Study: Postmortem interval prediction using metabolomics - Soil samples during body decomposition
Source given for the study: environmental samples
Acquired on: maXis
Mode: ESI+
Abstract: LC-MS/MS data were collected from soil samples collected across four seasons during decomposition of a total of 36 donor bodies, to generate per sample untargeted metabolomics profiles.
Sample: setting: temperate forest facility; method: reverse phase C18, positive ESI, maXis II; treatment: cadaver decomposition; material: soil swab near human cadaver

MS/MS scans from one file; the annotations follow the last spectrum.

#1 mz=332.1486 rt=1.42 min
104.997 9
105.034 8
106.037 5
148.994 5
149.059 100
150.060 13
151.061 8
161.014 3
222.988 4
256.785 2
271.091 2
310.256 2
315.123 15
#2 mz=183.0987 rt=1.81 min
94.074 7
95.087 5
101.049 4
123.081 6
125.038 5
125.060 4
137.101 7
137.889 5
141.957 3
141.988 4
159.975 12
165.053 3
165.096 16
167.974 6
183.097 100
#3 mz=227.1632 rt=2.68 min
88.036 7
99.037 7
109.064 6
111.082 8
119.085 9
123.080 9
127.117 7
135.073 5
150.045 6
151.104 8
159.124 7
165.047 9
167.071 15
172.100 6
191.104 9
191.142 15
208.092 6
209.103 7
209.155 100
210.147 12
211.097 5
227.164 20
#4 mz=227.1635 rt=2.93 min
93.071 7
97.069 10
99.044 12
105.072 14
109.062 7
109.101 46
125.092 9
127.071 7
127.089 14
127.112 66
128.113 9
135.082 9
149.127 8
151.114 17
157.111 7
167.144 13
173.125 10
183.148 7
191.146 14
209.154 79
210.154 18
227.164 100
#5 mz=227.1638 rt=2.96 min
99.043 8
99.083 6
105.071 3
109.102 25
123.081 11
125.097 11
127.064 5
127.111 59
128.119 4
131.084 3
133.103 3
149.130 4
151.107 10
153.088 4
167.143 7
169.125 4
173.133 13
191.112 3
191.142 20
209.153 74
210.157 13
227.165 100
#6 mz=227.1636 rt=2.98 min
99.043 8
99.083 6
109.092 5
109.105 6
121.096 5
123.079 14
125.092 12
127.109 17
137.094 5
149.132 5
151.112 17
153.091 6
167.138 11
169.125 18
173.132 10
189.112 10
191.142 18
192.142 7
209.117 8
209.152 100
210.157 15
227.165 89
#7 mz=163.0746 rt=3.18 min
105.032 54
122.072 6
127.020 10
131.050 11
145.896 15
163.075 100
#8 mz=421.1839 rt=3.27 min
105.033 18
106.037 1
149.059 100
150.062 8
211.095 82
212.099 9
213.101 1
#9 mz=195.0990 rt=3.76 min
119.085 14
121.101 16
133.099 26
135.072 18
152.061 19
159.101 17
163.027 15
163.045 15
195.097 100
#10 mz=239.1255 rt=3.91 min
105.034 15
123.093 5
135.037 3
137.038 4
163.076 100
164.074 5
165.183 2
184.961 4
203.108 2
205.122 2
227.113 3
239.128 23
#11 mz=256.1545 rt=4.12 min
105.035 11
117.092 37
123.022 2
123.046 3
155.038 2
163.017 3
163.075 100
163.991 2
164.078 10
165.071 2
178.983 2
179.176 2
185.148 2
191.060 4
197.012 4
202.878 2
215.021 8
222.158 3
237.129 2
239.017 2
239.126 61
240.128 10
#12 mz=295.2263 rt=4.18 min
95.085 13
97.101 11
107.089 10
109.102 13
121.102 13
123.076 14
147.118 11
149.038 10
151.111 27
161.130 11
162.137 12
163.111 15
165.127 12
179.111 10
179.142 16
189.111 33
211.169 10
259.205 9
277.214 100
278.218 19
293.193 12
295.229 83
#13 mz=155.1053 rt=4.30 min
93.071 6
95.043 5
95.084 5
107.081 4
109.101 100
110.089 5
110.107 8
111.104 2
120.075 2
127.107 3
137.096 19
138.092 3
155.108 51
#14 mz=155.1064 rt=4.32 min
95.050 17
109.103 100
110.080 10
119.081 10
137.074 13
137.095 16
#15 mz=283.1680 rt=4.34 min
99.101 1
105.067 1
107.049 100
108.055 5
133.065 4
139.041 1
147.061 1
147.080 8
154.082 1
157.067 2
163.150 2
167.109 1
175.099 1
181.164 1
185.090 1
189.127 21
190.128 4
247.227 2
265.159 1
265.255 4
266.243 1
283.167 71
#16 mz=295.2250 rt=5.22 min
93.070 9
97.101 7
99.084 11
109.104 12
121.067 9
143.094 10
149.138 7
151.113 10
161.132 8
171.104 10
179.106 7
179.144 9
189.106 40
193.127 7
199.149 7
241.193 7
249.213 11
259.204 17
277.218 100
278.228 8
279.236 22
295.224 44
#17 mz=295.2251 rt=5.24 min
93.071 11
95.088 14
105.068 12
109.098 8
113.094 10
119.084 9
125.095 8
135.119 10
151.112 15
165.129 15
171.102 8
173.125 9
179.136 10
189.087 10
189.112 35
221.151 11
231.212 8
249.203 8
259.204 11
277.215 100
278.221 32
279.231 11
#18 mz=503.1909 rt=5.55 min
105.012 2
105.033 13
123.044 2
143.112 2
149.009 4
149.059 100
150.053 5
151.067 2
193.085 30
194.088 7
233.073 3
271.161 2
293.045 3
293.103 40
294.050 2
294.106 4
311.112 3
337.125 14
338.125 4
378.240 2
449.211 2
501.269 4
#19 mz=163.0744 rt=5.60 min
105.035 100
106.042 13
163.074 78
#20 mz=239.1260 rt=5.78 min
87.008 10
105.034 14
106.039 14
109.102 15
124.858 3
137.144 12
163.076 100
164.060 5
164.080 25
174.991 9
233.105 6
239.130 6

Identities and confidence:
1 (332.1486): Best structure, with high confidence: Diethylene glycol dibenzoate, O=C(OCCOCCOC(=O)c1ccccc1)c1ccccc1 (C18H18O5, [M+NH4]+). Likely class: Benzene and substituted derivatives.
Peak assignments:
m/z 105.034 C7H5O+ benzoyl
m/z 149.059 C9H9O2+ (*CCOC(=O)c1ccccc1)
m/z 315.123 C18H19O5+ (NH3 lost)
Structure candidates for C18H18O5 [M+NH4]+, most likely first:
Diethylene glycol dibenzoate, O=C(OCCOCCOC(=O)c1ccccc1)c1ccccc1: 94%
none of these: 6%
2 (183.0987): Unassigned.
3 (227.1632): Ion formula C13H23O3+; adduct and structure open.
Peak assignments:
m/z 109.064 C7H9O+ (C6H14O2 lost)
m/z 111.082 C7H11O+ (C6H12O2 lost)
m/z 119.085 C9H11+ (C4H12O3 lost)
m/z 123.080 C8H11O+ (C5H12O2 lost)
m/z 191.142 C13H19O+ (2 H2O lost)
m/z 209.155 C13H21O2+ (H2O lost)
m/z 227.164 C13H23O3+ precursor
4 (227.1635): Ion formula C13H23O3+; adduct and structure open.
Peak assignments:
m/z 93.071 C7H9+ (C6H14O3 lost)
m/z 99.044 C5H7O2+ (C8H16O lost)
m/z 109.101 C8H13+ (C5H10O3 lost)
m/z 127.112 C8H15O+ (C5H8O2 lost)
m/z 167.144 C11H19O+ (C2H4O2 lost)
m/z 209.154 C13H21O2+ (H2O lost)
m/z 227.164 C13H23O3+ precursor
5 (227.1638): Ion formula C13H23O3+; adduct and structure open.
Peak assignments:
m/z 99.043 C5H7O2+ (C8H16O lost)
m/z 105.071 C8H9+ (C5H14O3 lost)
m/z 109.102 C8H13+ (C5H10O3 lost)
m/z 123.081 C8H11O+ (C5H12O2 lost)
m/z 125.097 C8H13O+ (C5H10O2 lost)
m/z 127.111 C8H15O+ (C5H8O2 lost)
m/z 131.084 C10H11+ (C3H12O3 lost)
m/z 167.143 C11H19O+ (C2H4O2 lost)
m/z 173.133 C13H17+ (3 H2O lost)
m/z 191.142 C13H19O+ (2 H2O lost)
m/z 209.153 C13H21O2+ (H2O lost)
m/z 227.165 C13H23O3+ precursor
6 (227.1636): Likely formula C13H22O3 ([M+H]+, ion C13H23O3+).
Peak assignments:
m/z 99.043 C5H7O2+ (C8H16O lost)
m/z 123.079 C8H11O+ (C5H12O2 lost)
m/z 149.132 C11H17+ (C2H6O3 lost)
m/z 151.112 C10H15O+ (C3H8O2 lost)
m/z 153.091 C9H13O2+ (C4H10O lost)
m/z 173.132 C13H17+ (3 H2O lost)
m/z 191.142 C13H19O+ (2 H2O lost)
m/z 209.152 C13H21O2+ (H2O lost)
m/z 227.165 C13H23O3+ precursor
7 (163.0746): Ion formula C10H11O2+; adduct and structure open. Possibly formed in the source.
Peak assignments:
m/z 105.032 C7H5O+ (C3H6O lost)
m/z 131.050 C9H7O+ (CH4O lost)
m/z 163.075 C10H11O2+ precursor
8 (421.1839): Ion formula C22H29O8+; adduct and structure open. Likely class: Benzene and substituted derivatives.
Peak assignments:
m/z 105.033 C7H5O+
m/z 149.059 C9H9O2+
m/z 211.095 C11H15O4+
9 (195.0990): Likely formula C9H16O3 ([M+Na]+, ion C9H16NaO3+). This ion alone may not settle the call.
Peak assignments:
m/z 159.101 C8H15O3+ (CHNa lost)
10 (239.1255): Likely formula C13H18O4 ([M+H]+, ion C13H19O4+). Likely class: Benzene and substituted derivatives.
Peak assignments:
m/z 105.034 C7H5O+ (C6H14O3 lost)
m/z 163.076 C10H11O2+ (C3H8O2 lost)
m/z 239.128 C13H19O4+ precursor
Structure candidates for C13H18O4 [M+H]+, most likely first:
1-(2-hydroxypropoxy)propan-2-yl benzoate, CC(O)COCC(C)OC(=O)c1ccccc1: 30%
3-(3-hydroxypropoxy)propyl benzoate, O=C(OCCCOCCCO)c1ccccc1: 12%
2-(2-hydroxypropoxy)propyl benzoate, CC(O)COC(C)COC(=O)c1ccccc1: 6%
1-(1-hydroxypropan-2-yloxy)propan-2-yl benzoate, CC(CO)OCC(C)OC(=O)c1ccccc1: 6%
2-(1-hydroxypropan-2-yloxy)propyl benzoate, CC(CO)OC(C)COC(=O)c1ccccc1: 3%
none of these: 43%
11 (256.1545): Likely formula C13H18O4 ([M+NH4]+, ion C13H22NO4+). Likely class: Benzene and substituted derivatives.
Peak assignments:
m/z 105.035 C7H5O+ (C6H17NO3 lost)
m/z 117.092 C6H13O2+ (C7H9NO2 lost)
m/z 163.075 C10H11O2+ (C3H11NO2 lost)
m/z 239.126 C13H19O4+ (NH3 lost)
12 (295.2263): Ion formula C18H31O3+; adduct and structure open.
Peak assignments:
m/z 95.085 C7H11+
m/z 97.101 C7H13+ (C11H18O3 lost)
m/z 109.102 C8H13+ (C10H18O3 lost)
m/z 121.102 C9H13+ (C9H18O3 lost)
m/z 147.118 C11H15+ (C7H16O3 lost)
m/z 151.111 C10H15O+ (C8H16O2 lost)
m/z 163.111 C11H15O+ (C7H16O2 lost)
m/z 165.127 C11H17O+ (C7H14O2 lost)
m/z 179.142 C12H19O+ (C6H12O2 lost)
m/z 211.169 C13H23O2+ (C5H8O lost)
m/z 259.205 C18H27O+ (2 H2O lost)
m/z 277.214 C18H29O2+ (H2O lost)
m/z 295.229 C18H31O3+ precursor
13 (155.1053): Likely formula C9H14O2 ([M+H]+, ion C9H15O2+).
Peak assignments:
m/z 93.071 C7H9+ (C2H6O2 lost)
m/z 95.084 C7H11+ (C2H4O2 lost)
m/z 109.101 C8H13+ (CH2O2 lost)
m/z 137.096 C9H13O+ (H2O lost)
m/z 155.108 C9H15O2+ precursor
Structure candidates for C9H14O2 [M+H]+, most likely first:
2-nonen-4-olide, CCCCCC1C=CC(=O)O1: 43%
2-butan-2-yl-2,3-dihydropyran-6-one, CCC(C)C1CC=CC(=O)O1: 5%
2-butyl-3-methyl-2H-furan-5-one, CCCCC1OC(=O)C=C1C: 3%
none of these: 49%
14 (155.1064): Likely formula C9H14O2 ([M+H]+, ion C9H15O2+).
Peak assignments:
m/z 95.050 C6H7O+ (C3H8O lost)
m/z 109.103 C8H13+ (CH2O2 lost)
m/z 137.095 C9H13O+ (H2O lost)
Structure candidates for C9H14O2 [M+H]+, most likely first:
2-nonen-4-olide, CCCCCC1C=CC(=O)O1: 43%
2-butan-2-yl-2,3-dihydropyran-6-one, CCC(C)C1CC=CC(=O)O1: 5%
2-butyl-3-methyl-2H-furan-5-one, CCCCC1OC(=O)C=C1C: 3%
none of these: 49%
15 (283.1680): Ion formula C19H23O2+; adduct and structure open.
Peak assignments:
m/z 107.049 C7H7O+ (C12H16O lost)
m/z 133.065 C9H9O+ (C10H14O lost)
m/z 147.080 C10H11O+ (C9H12O lost)
m/z 189.127 C13H17O+ (C6H6O lost)
m/z 283.167 C19H23O2+ precursor
Structure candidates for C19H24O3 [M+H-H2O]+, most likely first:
Centrolobol, Oc1ccc(CCCCC(O)CCc2ccc(O)cc2)cc1: 10%
none of these: 90%
16 (295.2250): Ion formula C18H31O3+; adduct and structure open. Likely class: Fatty Acyls.
Peak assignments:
m/z 93.070 C7H9+
m/z 97.101 C7H13+ (C11H18O3 lost)
m/z 151.113 C10H15O+ (C8H16O2 lost)
m/z 161.132 C12H17+ (C6H14O3 lost)
m/z 179.106 C11H15O2+ (C7H16O lost)
m/z 179.144 C12H19O+ (C6H12O2 lost)
m/z 199.149 C15H19+ (C3H12O3 lost)
m/z 241.193 C18H25+ (3 H2O lost)
m/z 259.204 C18H27O+ (2 H2O lost)
m/z 277.218 C18H29O2+ (H2O lost)
m/z 295.224 C18H31O3+ precursor
17 (295.2251): Ion formula C18H31O3+; adduct and structure open.
Peak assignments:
m/z 93.071 C7H9+
m/z 105.068 C8H9+ (C10H22O3 lost)
m/z 119.084 C9H11+ (C9H20O3 lost)
m/z 125.095 C8H13O+ (C10H18O2 lost)
m/z 151.112 C10H15O+ (C8H16O2 lost)
m/z 165.129 C11H17O+ (C7H14O2 lost)
m/z 171.102 C9H15O3+ (C9H16 lost)
m/z 221.151 C14H21O2+ (C4H10O lost)
m/z 231.212 C17H27+ (CH2O2 + H2O lost)
m/z 259.204 C18H27O+ (2 H2O lost)
m/z 277.215 C18H29O2+ (H2O lost)
18 (503.1909): Likely formula C26H30O10 ([M+H]+, ion C26H31O10+).
Peak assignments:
m/z 105.033 C7H5O+
m/z 149.059 C9H9O2+
m/z 193.085 C11H13O3+
m/z 293.103 C15H17O6+
Structure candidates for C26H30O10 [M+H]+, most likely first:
O=C(CCC(=O)OCCOCCOC(=O)c1ccccc1)OCCOCCOC(=O)c1ccccc1 (in silico): 22%
none of these: 78%
19 (163.0744): Ion formula C10H11O2+; adduct and structure open.
Peak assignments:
m/z 105.035 C7H5O+ (C3H6O lost)
m/z 163.074 C10H11O2+ precursor
Structure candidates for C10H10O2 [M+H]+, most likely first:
Benzoylacetone, CC(=O)CC(=O)c1ccccc1: 15%
Allyl benzoate, C=CCOC(=O)c1ccccc1: 15%
none of these: 70%
20 (239.1260): Likely formula C13H18O4 ([M+H]+, ion C13H19O4+). Likely class: Benzene and substituted derivatives.
Peak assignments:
m/z 87.008 C3H3O3+ (C10H16O lost)
m/z 105.034 C7H5O+ (C6H14O3 lost)
m/z 109.102 C8H13+ (C5H6O4 lost)
m/z 163.076 C10H11O2+ (C3H8O2 lost)
m/z 239.130 C13H19O4+ precursor
Structure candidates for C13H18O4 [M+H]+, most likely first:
1-(2-hydroxypropoxy)propan-2-yl benzoate, CC(O)COCC(C)OC(=O)c1ccccc1: 30%
3-(3-hydroxypropoxy)propyl benzoate, O=C(OCCCOCCCO)c1ccccc1: 12%
2-(2-hydroxypropoxy)propyl benzoate, CC(O)COC(C)COC(=O)c1ccccc1: 6%
1-(1-hydroxypropan-2-yloxy)propan-2-yl benzoate, CC(CO)OCC(C)OC(=O)c1ccccc1: 6%
2-(1-hydroxypropan-2-yloxy)propyl benzoate, CC(CO)OC(C)COC(=O)c1ccccc1: 3%
none of these: 43%
